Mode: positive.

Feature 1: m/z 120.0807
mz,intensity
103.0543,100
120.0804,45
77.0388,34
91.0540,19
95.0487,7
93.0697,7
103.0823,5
Composition C8H10N+; not identified further. (p = 1.00). Observed at 84 s.
Fragment ions: 77.0388: C6H5+ loss of C2H5N; 91.0540: C7H7+ loss of CH3N; 93.0697: C7H9+ loss of HCN; 103.0543: C8H7+ loss of NH3; 120.0804: precursor

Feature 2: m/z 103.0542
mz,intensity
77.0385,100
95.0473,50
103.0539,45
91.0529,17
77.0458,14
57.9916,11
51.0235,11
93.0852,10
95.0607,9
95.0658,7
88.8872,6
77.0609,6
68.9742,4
Composition C8H7+; not identified further. Another ion of the same compound would help confirm this. (p = 0.98). Observed at 90 s.
Fragment ions: 51.0235: C4H3+ loss of C4H4; 77.0385: C6H5+ loss of C2H2; 103.0539: precursor

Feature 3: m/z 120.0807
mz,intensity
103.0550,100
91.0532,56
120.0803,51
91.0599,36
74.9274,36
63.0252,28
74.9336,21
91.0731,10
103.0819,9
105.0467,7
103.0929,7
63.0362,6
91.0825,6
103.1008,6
Composition C8H10N+; not identified further. (p = 0.94). Observed at 165 s.
Fragment ions: 91.0532: C7H7+ loss of CH3N; 103.0550: C8H7+ loss of NH3; 120.0803: precursor

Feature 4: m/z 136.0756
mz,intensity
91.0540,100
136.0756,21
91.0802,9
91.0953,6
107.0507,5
Composition C8H10NO+; not identified further. (p = 1.00). Observed at 197 s.
Fragment ions: 91.0540: C7H7+ loss of CH3NO; 136.0756: precursor

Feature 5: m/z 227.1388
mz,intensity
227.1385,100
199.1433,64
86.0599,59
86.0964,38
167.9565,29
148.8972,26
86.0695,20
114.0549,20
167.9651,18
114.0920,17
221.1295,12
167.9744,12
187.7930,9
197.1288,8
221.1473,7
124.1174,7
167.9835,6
Ion C11H19N2O3+, likely [M+H]+ of C11H18N2O3; structure open. (p = 0.90). Observed at 221 s.
Chance of each structure for C11H18N2O3 [M+H]+: cyclo(L-Leu-L-4-Hyp), CC(C)CC1NC(=O)C2CC(O)CN2C1=O 43%; cyclo(2-Hydroxy-Pro-Leu), CC(C)CC1NC(=O)C2(O)CCCN2C1=O 7%; CCC(C)C1NC(=O)C2CC(O)CN2C1=O 4%; not listed 46%
Fragment ions: 86.0599: C4H8NO+; 86.0964: C5H12N+; 114.0549: C5H8NO2+; 114.0920: C6H12NO+; 197.1288: C10H17N2O2+ loss of CH2O; 199.1433: C10H19N2O2+ loss of CO; 227.1385: precursor

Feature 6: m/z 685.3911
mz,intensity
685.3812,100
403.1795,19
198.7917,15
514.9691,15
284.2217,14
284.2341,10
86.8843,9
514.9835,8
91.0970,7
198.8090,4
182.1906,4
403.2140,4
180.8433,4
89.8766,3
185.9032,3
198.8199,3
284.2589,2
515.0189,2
Unknown. Observed at 257 s.

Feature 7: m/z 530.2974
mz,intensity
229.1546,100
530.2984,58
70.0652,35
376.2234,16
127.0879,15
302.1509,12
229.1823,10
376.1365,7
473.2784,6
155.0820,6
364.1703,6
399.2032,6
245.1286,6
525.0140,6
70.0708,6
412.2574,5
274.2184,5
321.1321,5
Ion C27H40N5O6+, likely [M+H]+ of C27H39N5O6; structure open. Class: Polypeptides. (p = 0.95). Observed at 350 s.
Chance of each structure for C27H39N5O6 [M+H]+: CCC(C)C(NC(=O)C1CCCN1C(=O)C(Cc1ccccc1)NC(=O)C1CCCN1C(=O)CN)C(=O)O 49%; CC(C)CC(NC(=O)C1CCCN1C(=O)C(Cc1ccccc1)NC(=O)C1CCCN1C(=O)CN)C(=O)O 21%; not listed 30%
Fragment ions: 70.0652: C4H8N+; 155.0820: C7H11N2O2+; 229.1546: C11H21N2O3+; 229.1823: C16H23N+•; 245.1286: C14H17N2O2+; 321.1321: C17H21O6+; 376.2234: C20H30N3O4+; 399.2032: C21H27N4O4+; 473.2784: C25H37N4O5+ loss of C2H3NO; 530.2984: precursor

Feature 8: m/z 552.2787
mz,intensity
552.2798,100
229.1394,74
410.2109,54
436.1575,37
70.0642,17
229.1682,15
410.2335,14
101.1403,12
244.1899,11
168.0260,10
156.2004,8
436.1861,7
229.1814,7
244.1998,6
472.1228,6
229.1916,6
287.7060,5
Ion C27H39N5NaO6+, likely [M+Na]+ of C27H39N5O6; structure open. Class: Polypeptides. Another ion of the same compound would help confirm this. (p = 0.93). Observed at 350 s.
Fragment ions: 70.0642: C4H8N+; 229.1682: C13H22N2Na+; 244.1899: C13H26NO3+; 436.1575: C20H23N5NaO5+; 552.2798: precursor

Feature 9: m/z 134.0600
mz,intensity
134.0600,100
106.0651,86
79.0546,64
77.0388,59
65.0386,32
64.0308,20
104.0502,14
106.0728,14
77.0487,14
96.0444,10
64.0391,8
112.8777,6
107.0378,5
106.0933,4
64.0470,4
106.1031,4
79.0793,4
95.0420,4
Composition C8H8NO+; not identified further. May be an in-source fragment. (p = 0.98). Observed at 594 s.
Fragment ions: 64.0308: C5H4+•; 65.0386: C5H5+ loss of C3H3NO; 77.0388: C6H5+ loss of C2H3NO; 79.0546: C6H7+ loss of C2HNO; 96.0444: C5H6NO+ loss of C3H2; 104.0502: C7H6N+ loss of CH2O; 106.0651: C7H8N+ loss of CO; 134.0600: precursor

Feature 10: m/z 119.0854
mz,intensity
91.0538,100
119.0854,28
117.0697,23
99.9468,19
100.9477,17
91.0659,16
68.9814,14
Composition C9H11+; not identified further. May be an in-source fragment. (p = 1.00). Observed at 634 s.
Fragment ions: 91.0538: C7H7+ loss of C2H4; 119.0854: precursor

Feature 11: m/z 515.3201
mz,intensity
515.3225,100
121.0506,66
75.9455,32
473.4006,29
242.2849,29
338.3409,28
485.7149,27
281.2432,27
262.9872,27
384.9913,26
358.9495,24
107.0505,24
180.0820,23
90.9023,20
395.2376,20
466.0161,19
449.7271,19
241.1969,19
Unknown. Observed at 771 s.

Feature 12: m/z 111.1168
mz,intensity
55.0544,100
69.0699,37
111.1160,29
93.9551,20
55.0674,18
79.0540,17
Composition C8H15+; not identified further. (p = 1.00). Observed at 845 s.
Fragment ions: 55.0544: C4H7+ loss of C4H8; 69.0699: C5H9+ loss of C3H6; 111.1160: precursor

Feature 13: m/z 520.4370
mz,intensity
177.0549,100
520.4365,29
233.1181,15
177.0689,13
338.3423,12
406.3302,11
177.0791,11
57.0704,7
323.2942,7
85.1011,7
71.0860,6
Ion C32H58NO4+, likely [M+NH4]+ of C32H54O4; structure open. (p = 0.94). Observed at 977 s.
Fragment ions: 57.0704: C4H9+; 71.0860: C5H11+; 85.1011: C6H13+; 177.0549: C10H9O3+; 177.0689: C14H9+; 177.0791: C10H11NO2+•; 233.1181: C14H17O3+; 323.2942: C21H39O2+; 338.3423: C22H44NO+; 406.3302: C25H44NO3+; 520.4365: precursor

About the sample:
Sample origin: Bacillus subtilis
Mass spectrometer: 6545 Q-TOF LC/MS
Preparation in this study: Culture extracts analysed by LC-MS/MS on an Agilent 6545 Q-TOF.
Study design: Bacillus subtilis 3610 was grown with or without the tetrazolium salt TTC, which induces antimicrobial activity against Ralstonia solanacearum. Extracts were profiled by LC-MS and molecular networking to find induced metabolites.
Sample metadata: strain: NCIB 3610
Study: Bacillus subtilis 3610 TTC induction preliminary results v1
